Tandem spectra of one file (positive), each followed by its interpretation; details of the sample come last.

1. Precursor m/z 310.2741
m/z 81.070  1.00 [C6H9+], 86.060  0.52 [C4H8NO+], 95.086  0.62 [C7H11+], 145.101  0.41 [C11H13+], 233.154  0.45, 247.170  0.57, 261.149  0.31, 275.164  0.59, 292.263  0.66 [C19H34NO+ (H2O lost)], 293.175  0.57.
-> Composition C19H36NO2+; not identified further. Estimated probability 0.99. Observed at 9.3 min.

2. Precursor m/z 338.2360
m/z 81.070  0.28 [C6H9+], 95.086  0.32 [C7H11+], 109.101  0.42 [C8H13+], 124.006  0.55 [C2H6NO3S+], 285.185  0.33, 303.196  0.66, 320.226  1.00 [C16H34NO3S+ (H2O lost)], 321.169  0.48, 321.206  0.46, 338.237  0.51 [C16H36NO4S+ precursor].
-> C16H36NO4S+; most likely C16H35NO4S as [M+H]+. No structure assigned. Class: Organic sulfonic acids and derivatives. Estimated probability 0.96. Observed at 9.3 min.
Chance of each structure for C16H35NO4S [M+H]+: CCCCCCCCCCCCCC(O)C(N)CS(=O)(=O)O (in silico), p=0.12; not listed, p=0.88

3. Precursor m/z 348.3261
m/z 91.054  0.02 [C7H7+], 93.070  0.03 [C7H9+], 117.070  0.14 [C9H9+], 119.086  0.02 [C9H11+], 135.081  0.50 [C9H11O+], 212.237  0.23 [C14H30N+], 214.253  0.06 [C14H32N+], 219.175  0.02 [C15H23O+], 331.191  0.03, 348.327  1.00 [C23H42NO+ precursor].
-> Composition C23H42NO+; not identified further. Class: Benzene and substituted derivatives. Estimated probability 1.00. Observed at 9.4 min.
Chance of each structure for C23H42NO [M]+: dodecyl-[[2-(1-hydroxyethyl)phenyl]methyl]-dimethylazanium, CCCCCCCCCCCC[N+](C)(C)Cc1ccccc1C(C)O, p=0.15; CCCCCCCCCCCC[N+](C)(C)C(C)C(O)c1ccccc1, p=0.05; not listed, p=0.80

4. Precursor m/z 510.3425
m/z 86.097  0.04, 104.107  1.00 [C5H14NO+], 132.102  0.20 [C6H14NO2+], 510.343  0.79 [C28H48NO7+ precursor].
-> Composition C28H48NO7+; not identified further. Class: Fatty Acyls. Estimated probability 0.91. Observed at 9.4 min.

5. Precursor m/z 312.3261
m/z 85.065  0.07 [C5H9O+], 95.086  0.02, 127.112  1.00 [C8H15O+], 129.127  0.03, 155.143  0.35 [C10H19O+], 158.190  0.05 [C10H24N+], 186.222  0.15 [C12H28N+], 221.117  0.02, 312.326  0.54 [C20H42NO+ precursor].
-> Composition C20H42NO+; not identified further. Estimated probability 1.00. Observed at 9.4 min.

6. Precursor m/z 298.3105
m/z 81.070  0.06 [C6H9+], 83.086  0.04 [C6H11+], 85.065  0.04, 85.101  0.04 [C6H13+], 95.086  0.12 [C7H11+], 97.101  0.03, 109.101  0.08 [C8H13+], 123.117  0.03, 239.237  1.00 [C16H31O+ (C3H9N lost)], 298.311  0.89 [C19H40NO+ precursor].
-> Composition C19H40NO+; not identified further. Estimated probability 1.00. Observed at 9.4 min.
Chance of each structure for C19H40NO [M]+: trimethyl(5-oxohexadecyl)azanium, CCCCCCCCCCCC(=O)CCCC[N+](C)(C)C, p=0.50; not listed, p=0.50

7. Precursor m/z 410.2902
m/z 81.070  0.46 [C6H9+], 91.054  0.53 [C7H7+], 93.070  0.39 [C7H9+], 117.070  0.54 [C9H9+], 129.070  0.40 [C10H9+], 131.086  0.60 [C10H11+], 143.086  0.46 [C11H11+], 169.101  0.45 [C13H13+], 182.058  1.00 [C9H10O4+•], 183.117  0.46 [C14H15+].
-> C23H40NO5+; most likely C23H36O5 as [M+NH4]+. No structure assigned. Estimated probability 0.93. Observed at 9.4 min.

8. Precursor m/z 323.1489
m/z 81.070  0.26 [C6H9+], 95.086  0.27 [C7H11+], 107.086  0.29 [C8H11+], 119.086  0.28 [C9H11+], 199.076  0.27, 217.086  0.47 [C13H13O3+], 231.102  0.64 [C14H15O3+ (C3H8O3 lost)], 259.097  0.53 [C15H15O4+ (C2H8O2 lost)], 263.127  0.33 [C15H19O4+ (C2H4O2 lost)], 291.123  1.00 [C16H19O5+ (CH4O lost)].
-> Composition C17H23O6+; not identified further. Estimated probability 1.00. Observed at 9.4 min.

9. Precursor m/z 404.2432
m/z 100.039  0.41 [C4H6NO2+], 115.039  0.50 [C5H7O3+], 117.070  0.30 [C9H9+], 131.086  0.41 [C10H11+], 237.164  0.27 [C18H21+], 244.206  1.00 [C17H26N+], 326.212  0.62 [C21H28NO2+ (C2H6O3 lost)], 331.131  0.44, 358.238  0.52 [C22H32NO3+ (CH2O2 lost)], 386.233  0.40 [C23H32NO4+ (H2O lost)].
-> C23H34NO5+; most likely C23H33NO5 as [M+H]+. No structure assigned. Estimated probability 0.95. Observed at 9.5 min.

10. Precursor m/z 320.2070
m/z 83.086  0.38 [C6H11+], 111.044  0.92 [C6H7O2+], 111.081  0.43 [C7H11O+], 115.075  0.89 [C6H11O2+], 129.055  0.32 [C6H9O3+], 143.070  0.99 [C7H11O3+], 143.107  0.74 [C8H15O2+], 161.081  1.00 [C7H13O4+], 278.212  0.19, 289.165  0.19 [C14H25O6+ (CH5N lost)].
-> C15H30NO6+; most likely C15H26O6 as [M+NH4]+. No structure assigned. Estimated probability 0.97. Observed at 9.5 min.

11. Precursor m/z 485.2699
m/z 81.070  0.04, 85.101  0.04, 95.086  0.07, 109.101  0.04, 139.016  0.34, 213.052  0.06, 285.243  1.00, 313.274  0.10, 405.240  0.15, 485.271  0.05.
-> No confident match or formula. Observed at 9.5 min.

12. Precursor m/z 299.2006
m/z 81.070  0.13 [C6H9+], 83.049  0.12 [C5H7O+], 95.086  0.12 [C7H11+], 107.086  0.62 [C8H11+], 125.096  1.00 [C8H13O+], 173.096  0.11 [C12H13O+], 175.112  0.41 [C12H15O+], 239.237  0.12, 240.241  0.63, 299.201  0.36 [C20H27O2+ precursor].
-> Composition C20H27O2+; not identified further. Estimated probability 1.00. Observed at 9.6 min.

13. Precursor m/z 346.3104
m/z 81.070  0.08 [C6H9+], 91.054  0.09 [C7H7+], 95.086  0.12 [C7H11+], 109.101  0.06 [C8H13+], 123.117  0.04, 133.065  0.04 [C9H9O+], 136.112  0.09 [C9H14N+], 211.206  1.00 [C14H27O+], 329.176  0.04, 346.311  0.47 [C23H40NO+ precursor].
-> C23H40NO+; most likely C23H40NO as [M]+. No structure assigned. Class: Benzene and substituted derivatives. Estimated probability 0.95. Observed at 9.6 min.
Chance of each structure for C23H40NO [M]+: CCCCCCCCCCC(=O)CCC[N+](C)(C)Cc1ccccc1 (in silico), p=0.17; not listed, p=0.83

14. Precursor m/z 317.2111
m/z 107.086  0.22 [C8H11+], 119.086  0.11 [C9H11+], 125.096  0.24 [C8H13O+], 157.101  0.18 [C12H13+], 161.096  0.13 [C11H13O+], 175.112  1.00 [C12H15O+], 257.190  0.11 [C18H25O+ (C2H4O2 lost)], 259.169  0.16 [C17H23O2+ (C3H6O lost)], 299.200  0.59 [C20H27O2+ (H2O lost)], 317.211  0.18 [C20H29O3+ precursor].
-> Composition C20H29O3+; not identified further. Estimated probability 1.00. Observed at 9.7 min.

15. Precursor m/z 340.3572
m/z 81.070  0.04 [C6H9+], 85.065  0.02, 91.054  0.06, 95.086  0.05 [C7H11+], 99.081  0.13 [C6H11O+], 155.143  0.77 [C10H19O+], 186.222  0.07 [C12H28N+], 248.195  0.02, 340.358  1.00 [C22H46NO+ precursor].
-> Composition C22H46NO+; not identified further. Estimated probability 0.99. Observed at 9.7 min.

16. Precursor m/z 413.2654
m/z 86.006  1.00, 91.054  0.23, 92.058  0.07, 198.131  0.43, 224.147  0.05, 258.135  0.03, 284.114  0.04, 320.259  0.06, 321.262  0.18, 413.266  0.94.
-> No confident match or formula. Observed at 9.8 min.

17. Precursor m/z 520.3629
m/z 86.097  0.10, 118.050  0.06 [C4H8NO3+], 125.000  0.05, 184.073  1.00, 236.149  0.13 [C10H22NO5+], 502.352  0.03, 520.364  0.07 [C30H50NO6+ precursor].
-> lyso-DGTS or lyso-DGTA betaine lipid; LDGTS 20:5; C30H49NO6; [M+H]+. The chain is known only by its carbons and double bonds. Observed at 9.8 min.

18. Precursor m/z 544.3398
m/z 86.097  0.12 [C5H12N+], 104.107  0.13 [C5H14NO+], 125.000  0.05 [C2H6O4P+], 184.073  1.00 [C5H15NO4P+].
-> Level 3: LPC 20:4 | C28H50NO7P | [M+H]+. Observed at 9.8 min.

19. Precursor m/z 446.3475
m/z 81.070  0.31 [C6H9+], 91.054  0.44 [C7H7+], 95.086  0.34 [C7H11+], 99.044  0.45 [C5H7O2+], 107.086  0.30 [C8H11+], 113.060  0.64 [C6H9O2+], 236.149  0.88 [C10H22NO5+], 354.219  0.37, 428.336  0.35 [C24H46NO5+ (H2O lost)], 446.347  1.00 [C24H48NO6+ precursor].
-> Tentative composition C24H48NO6+. Estimated probability 0.66. Observed at 9.8 min.

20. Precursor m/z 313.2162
m/z 95.086  0.76 [C7H11+], 117.070  0.33 [C9H9+], 129.070  0.64 [C10H9+], 143.086  0.43 [C11H11+], 157.101  0.52 [C12H13+], 169.101  0.33 [C13H13+], 171.117  0.39 [C13H15+], 183.117  0.31 [C14H15+], 281.190  0.33 [C20H25O+ (CH4O lost)], 313.216  1.00 [C21H29O2+ precursor].
-> Composition C21H29O2+; not identified further. Estimated probability 1.00. Observed at 9.8 min.

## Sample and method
Source given for the study: Ocean Environmental Samples
MS platform: Q Exactive
Sample: method: Q Exactive LC-MS
Study: 220420 PlumesBlooms EnvMetabOrbi
Tags: Ocean
